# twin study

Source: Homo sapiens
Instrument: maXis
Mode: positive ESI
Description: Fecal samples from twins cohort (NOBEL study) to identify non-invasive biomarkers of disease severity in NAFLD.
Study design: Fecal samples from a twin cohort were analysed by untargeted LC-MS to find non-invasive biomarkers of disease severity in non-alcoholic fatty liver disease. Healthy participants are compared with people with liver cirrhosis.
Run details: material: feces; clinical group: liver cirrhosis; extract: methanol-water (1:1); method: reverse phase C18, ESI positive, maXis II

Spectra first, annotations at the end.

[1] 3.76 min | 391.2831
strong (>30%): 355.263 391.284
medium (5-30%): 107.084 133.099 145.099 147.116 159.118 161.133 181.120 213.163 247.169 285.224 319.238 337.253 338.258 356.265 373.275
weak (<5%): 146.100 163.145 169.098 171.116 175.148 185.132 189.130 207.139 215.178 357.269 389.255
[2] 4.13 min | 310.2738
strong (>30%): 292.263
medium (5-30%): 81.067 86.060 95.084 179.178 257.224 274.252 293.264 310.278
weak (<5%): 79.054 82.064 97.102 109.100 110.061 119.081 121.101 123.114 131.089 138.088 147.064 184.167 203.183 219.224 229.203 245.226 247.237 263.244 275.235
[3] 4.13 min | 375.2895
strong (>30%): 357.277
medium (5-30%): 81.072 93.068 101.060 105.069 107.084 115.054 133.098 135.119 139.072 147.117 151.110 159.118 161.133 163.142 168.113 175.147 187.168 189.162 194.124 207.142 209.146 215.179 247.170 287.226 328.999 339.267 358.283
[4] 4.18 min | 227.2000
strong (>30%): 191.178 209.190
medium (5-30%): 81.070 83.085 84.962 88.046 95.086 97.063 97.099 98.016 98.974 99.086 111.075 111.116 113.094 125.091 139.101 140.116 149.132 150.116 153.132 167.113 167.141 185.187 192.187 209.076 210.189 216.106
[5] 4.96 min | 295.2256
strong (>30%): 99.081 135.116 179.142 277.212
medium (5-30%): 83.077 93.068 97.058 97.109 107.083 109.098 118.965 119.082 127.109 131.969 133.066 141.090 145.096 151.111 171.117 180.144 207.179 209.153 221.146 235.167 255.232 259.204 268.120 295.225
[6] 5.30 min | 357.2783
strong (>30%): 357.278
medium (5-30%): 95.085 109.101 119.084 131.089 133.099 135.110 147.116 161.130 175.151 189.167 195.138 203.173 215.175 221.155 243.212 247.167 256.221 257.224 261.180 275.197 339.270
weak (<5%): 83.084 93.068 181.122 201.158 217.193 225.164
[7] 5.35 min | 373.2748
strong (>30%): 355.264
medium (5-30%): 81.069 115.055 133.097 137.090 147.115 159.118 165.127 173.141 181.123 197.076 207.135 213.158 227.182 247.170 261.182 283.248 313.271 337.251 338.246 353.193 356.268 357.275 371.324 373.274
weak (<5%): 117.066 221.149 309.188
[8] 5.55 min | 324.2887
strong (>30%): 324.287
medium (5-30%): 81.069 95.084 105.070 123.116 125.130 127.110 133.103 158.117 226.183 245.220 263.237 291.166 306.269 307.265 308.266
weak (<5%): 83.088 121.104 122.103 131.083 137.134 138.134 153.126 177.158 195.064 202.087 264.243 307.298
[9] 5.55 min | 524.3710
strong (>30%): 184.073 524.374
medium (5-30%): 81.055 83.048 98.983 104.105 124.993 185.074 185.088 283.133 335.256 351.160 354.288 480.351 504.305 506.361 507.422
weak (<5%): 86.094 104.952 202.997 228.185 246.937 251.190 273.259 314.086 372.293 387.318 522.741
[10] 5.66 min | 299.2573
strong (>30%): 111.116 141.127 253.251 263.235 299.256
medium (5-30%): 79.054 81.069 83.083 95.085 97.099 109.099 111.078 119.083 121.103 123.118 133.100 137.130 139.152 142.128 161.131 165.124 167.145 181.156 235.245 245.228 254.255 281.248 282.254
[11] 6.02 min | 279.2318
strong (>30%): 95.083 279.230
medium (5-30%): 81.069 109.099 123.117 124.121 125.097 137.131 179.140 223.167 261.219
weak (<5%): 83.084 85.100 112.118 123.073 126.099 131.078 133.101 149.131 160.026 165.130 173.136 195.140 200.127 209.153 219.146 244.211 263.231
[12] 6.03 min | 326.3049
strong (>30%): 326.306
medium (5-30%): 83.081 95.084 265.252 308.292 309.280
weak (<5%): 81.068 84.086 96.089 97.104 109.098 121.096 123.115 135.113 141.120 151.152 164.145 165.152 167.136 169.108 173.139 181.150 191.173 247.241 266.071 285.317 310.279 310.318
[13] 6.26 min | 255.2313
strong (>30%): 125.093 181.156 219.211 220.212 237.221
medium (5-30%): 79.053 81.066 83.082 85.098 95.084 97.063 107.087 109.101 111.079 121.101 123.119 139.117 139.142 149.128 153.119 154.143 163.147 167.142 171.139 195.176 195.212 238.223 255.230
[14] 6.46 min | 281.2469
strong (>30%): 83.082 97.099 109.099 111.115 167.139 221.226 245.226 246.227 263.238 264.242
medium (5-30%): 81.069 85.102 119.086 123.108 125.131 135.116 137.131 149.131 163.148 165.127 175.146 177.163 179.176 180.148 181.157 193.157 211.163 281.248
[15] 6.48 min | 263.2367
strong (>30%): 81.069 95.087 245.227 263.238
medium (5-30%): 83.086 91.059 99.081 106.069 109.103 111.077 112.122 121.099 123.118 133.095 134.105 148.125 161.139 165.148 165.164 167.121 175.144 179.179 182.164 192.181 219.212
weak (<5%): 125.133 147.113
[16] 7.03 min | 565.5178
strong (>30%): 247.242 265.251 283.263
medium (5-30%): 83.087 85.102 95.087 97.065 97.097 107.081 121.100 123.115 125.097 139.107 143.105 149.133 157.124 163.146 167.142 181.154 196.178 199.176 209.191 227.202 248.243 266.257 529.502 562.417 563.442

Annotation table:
1 (391.2831): Composition C24H39O4+; not identified further. Confidence 1.00.
Fragment ions: 391.284: C24H39O4+ (precursor); 373.275: C24H37O3+ (H2O lost); 355.263: C24H35O2+ (2 H2O lost); 337.253: C24H33O+ (3 H2O lost); 319.238: C24H31+ (H8O4 lost); 247.169: C16H23O2+ (C8H16O2 lost); 215.178: C16H23+ (C8H16O4 lost); 213.163: C16H21+ (C8H18O4 lost); 181.120: C11H17O2+; 175.148: C13H19+; 171.116: C13H15+; 159.118: C12H15+; 147.116: C11H15+; 145.099: C11H13+; 133.099: C10H13+; 107.084: C8H11+
2 (310.2738): Composition C19H36NO2+; not identified further. Confidence 1.00.
Fragment ions: 292.263: C19H34NO+ (H2O lost); 275.235: C19H31O+ (H2O + NH3 lost); 274.252: C19H32N+ (2 H2O lost); 257.224: C19H29+ (2 H2O + NH3 lost); 179.178: C13H23+ (C6H13NO2 lost); 123.114: C9H15+ (C10H21NO2 lost); 121.101: C9H13+ (C10H23NO2 lost); 97.102: C7H13+; 95.084: C7H11+; 86.060: C4H8NO+
3 (375.2895): Composition C24H39O3+; not identified further. Likely class: Steroids and steroid derivatives.
Fragment ions: 357.277: C24H37O2+ (H2O lost); 339.267: C24H35O+ (2 H2O lost); 247.170: C16H23O2+ (C8H16O lost); 215.179: C16H23+ (C8H16O3 lost); 189.162: C14H21+ (C10H18O3 lost); 187.168: C11H23O2+ (C13H16O lost); 175.147: C13H19+; 151.110: C10H15O+; 147.117: C11H15+; 115.054: C9H7+; 107.084: C8H11+; 105.069: C8H9+; 101.060: C5H9O2+; 93.068: C7H9+
4 (227.2000): Composition C14H27O2+; not identified further. Likely class: Lactones.
Chance of each structure for C14H26O2 [M+H]+: 34% delta-Tetradecalactone, CCCCCCCCCC1CCCC(=O)O1; 5% gamma-Tetradecalactone, CCCCCCCCCCC1CCC(=O)O1; 61% other
Fragment ions: 209.190: C14H25O+ (H2O lost); 191.178: C14H23+ (2 H2O lost); 167.141: C11H19O+ (C3H8O lost); 149.132: C11H17+ (C3H10O2 lost); 113.094: C7H13O+ (C7H14O lost); 111.116: C8H15+ (C6H12O2 lost); 97.099: C7H13+ (C7H14O2 lost); 97.063: C6H9O+ (C8H18O lost); 95.086: C7H11+ (C7H16O2 lost); 83.085: C6H11+ (C8H16O2 lost); 81.070: C6H9+ (C8H18O2 lost)
5 (295.2256): Composition C18H31O3+; not identified further.
Fragment ions: 295.225: C18H31O3+ (precursor); 277.212: C18H29O2+ (H2O lost); 259.204: C18H27O+ (2 H2O lost); 235.167: C15H23O2+ (C3H8O lost); 209.153: C13H21O2+ (C5H10O lost); 179.142: C12H19O+ (C6H12O2 lost); 151.111: C10H15O+ (C8H16O2 lost); 141.090: C8H13O2+ (C10H18O lost); 135.116: C10H15+ (C8H16O3 lost); 133.066: C9H9O+ (C9H22O2 lost); 127.109: C8H15O+ (C10H16O2 lost); 99.081: C6H11O+ (C12H20O2 lost); 93.068: C7H9+
6 (357.2783): Composition C24H37O2+; not identified further. Likely class: Steroids and steroid derivatives.
Fragment ions: 357.278: C24H37O2+ (precursor); 339.270: C24H35O+ (H2O lost); 275.197: C18H27O2+ (C6H10 lost); 257.224: C19H29+ (C5H8O2 lost); 247.167: C16H23O2+ (C8H14 lost); 243.212: C18H27+ (C6H10O2 lost); 225.164: C17H21+ (C7H16O2 lost); 217.193: C16H25+ (C8H12O2 lost); 195.138: C12H19O2+ (C12H18 lost); 181.122: C11H17O2+ (C13H20 lost); 147.116: C11H15+; 133.099: C10H13+; 119.084: C9H11+; 109.101: C8H13+; 95.085: C7H11+; 93.068: C7H9+; 83.084: C6H11+
7 (373.2748): Best ion formula, uncertain: C24H37O3+. Confidence 0.84.
Fragment ions: 373.274: C24H37O3+ (precursor); 355.264: C24H35O2+ (H2O lost); 337.251: C24H33O+ (2 H2O lost); 261.182: C17H25O2+ (C7H12O lost); 247.170: C16H23O2+ (C8H14O lost); 207.135: C13H19O2+ (C11H18O lost); 181.123: C11H17O2+ (C13H20O lost); 165.127: C11H17O+; 147.115: C11H15+; 115.055: C9H7+; 81.069: C6H9+
8 (324.2887): Composition C20H38NO2+; not identified further.
Fragment ions: 324.287: C20H38NO2+ (precursor); 307.265: C20H35O2+ (NH3 lost); 263.237: C18H31O+ (C2H7NO lost); 158.117: C8H16NO2+ (C12H22 lost); 153.126: C10H17O+ (C10H21NO lost); 127.110: C8H15O+ (C12H23NO lost); 123.116: C9H15+; 105.070: C8H9+; 95.084: C7H11+; 81.069: C6H9+
9 (524.3710): Composition C26H55NO7P+; not identified further. Likely class: Glycerophospholipids. Confidence 1.00.
Fragment ions: 524.374: C26H55NO7P+ (precursor); 506.361: C26H53NO6P+ (H2O lost); 104.105: C5H14NO+; 98.983: H4O4P+; 83.048: C5H7O+
10 (299.2573): Composition C18H35O3+; not identified further. Confidence 1.00.
Fragment ions: 299.256: C18H35O3+ (precursor); 281.248: C18H33O2+ (H2O lost); 263.235: C18H31O+ (2 H2O lost); 253.251: C17H33O+ (CH2O2 lost); 181.156: C12H21O+ (C6H14O2 lost); 161.131: C12H17+ (C6H18O3 lost); 141.127: C9H17O+ (C9H18O2 lost); 137.130: C10H17+ (C8H18O3 lost); 133.100: C10H13+ (C8H22O3 lost); 123.118: C9H15+ (C9H20O3 lost); 119.083: C9H11+ (C9H24O3 lost); 111.116: C8H15+ (C10H20O3 lost); 111.078: C7H11O+ (C11H24O2 lost); 109.099: C8H13+ (C10H22O3 lost); 97.099: C7H13+; 95.085: C7H11+; 81.069: C6H9+; 79.054: C6H7+
11 (279.2318): Composition C18H31O2+; not identified further.
Fragment ions: 279.230: C18H31O2+ (precursor); 261.219: C18H29O+ (H2O lost); 223.167: C14H23O2+ (C4H8 lost); 209.153: C13H21O2+ (C5H10 lost); 149.131: C11H17+ (C7H14O2 lost); 137.131: C10H17+ (C8H14O2 lost); 133.101: C10H13+ (C8H18O2 lost); 125.097: C8H13O+ (C10H18O lost); 123.117: C9H15+ (C9H16O2 lost); 95.083: C7H11+ (C11H20O2 lost); 85.100: C6H13+ (C12H18O2 lost); 83.084: C6H11+ (C12H20O2 lost); 81.069: C6H9+ (C12H22O2 lost)
12 (326.3049): Composition C20H40NO2+; not identified further. Confidence 1.00.
Fragment ions: 326.306: C20H40NO2+ (precursor); 309.280: C20H37O2+ (NH3 lost); 308.292: C20H38NO+ (H2O lost); 265.252: C18H33O+ (C2H7NO lost); 247.241: C18H31+ (C2H9NO2 lost); 123.115: C9H15+; 95.084: C7H11+; 81.068: C6H9+
13 (255.2313): Composition C16H31O2+; not identified further. Confidence 0.99.
Fragment ions: 255.230: C16H31O2+ (precursor); 237.221: C16H29O+ (H2O lost); 219.211: C16H27+ (2 H2O lost); 195.212: C14H27+ (C2H4O2 lost); 181.156: C12H21O+ (C4H10O lost); 167.142: C11H19O+ (C5H12O lost); 121.101: C9H13+ (C7H18O2 lost); 111.079: C7H11O+ (C9H20O lost); 109.101: C8H13+ (C8H18O2 lost); 107.087: C8H11+ (C8H20O2 lost); 97.063: C6H9O+ (C10H22O lost); 95.084: C7H11+ (C9H20O2 lost); 79.053: C6H7+ (C10H24O2 lost)
14 (281.2469): Composition C18H33O2+; not identified further. Likely class: Fatty Acyls.
Fragment ions: 281.248: C18H33O2+ (precursor); 263.238: C18H31O+ (H2O lost); 245.226: C18H29+ (2 H2O lost); 221.226: C16H29+ (C2H4O2 lost); 193.157: C13H21O+ (C5H12O lost); 181.157: C12H21O+ (C6H12O lost); 177.163: C13H21+ (C5H12O2 lost); 165.127: C11H17O+ (C7H16O lost); 163.148: C12H19+ (C6H14O2 lost); 149.131: C11H17+ (C7H16O2 lost); 137.131: C10H17+ (C8H16O2 lost); 135.116: C10H15+ (C8H18O2 lost); 125.131: C9H17+ (C9H16O2 lost); 119.086: C9H11+ (C9H22O2 lost); 111.115: C8H15+ (C10H18O2 lost); 109.099: C8H13+ (C10H20O2 lost); 97.099: C7H13+ (C11H20O2 lost); 85.102: C6H13+ (C12H20O2 lost); 81.069: C6H9+
15 (263.2367): Composition C18H31O+; not identified further.
Fragment ions: 263.238: C18H31O+ (precursor); 245.227: C18H29+ (H2O lost); 219.212: C16H27+ (C2H4O lost); 179.179: C13H23+ (C5H8O lost); 165.164: C12H21+ (C6H10O lost); 125.133: C9H17+ (C9H14O lost); 123.118: C9H15+ (C9H16O lost); 99.081: C6H11O+ (C12H20 lost); 95.087: C7H11+ (C11H20O lost); 83.086: C6H11+ (C12H20O lost); 81.069: C6H9+ (C12H22O lost)
16 (565.5178): Composition C36H69O4+; not identified further. Likely class: Fatty Acyls. Confidence 1.00.
Fragment ions: 283.263: C18H35O2+; 265.251: C18H33O+; 247.242: C18H31+; 227.202: C14H27O2+; 209.191: C14H25O+; 167.142: C11H19O+; 163.146: C12H19+; 149.133: C11H17+; 143.105: C8H15O2+; 125.097: C8H13O+; 123.115: C9H15+; 121.100: C9H13+; 97.065: C6H9O+; 95.087: C7H11+; 85.102: C6H13+; 83.087: C6H11+
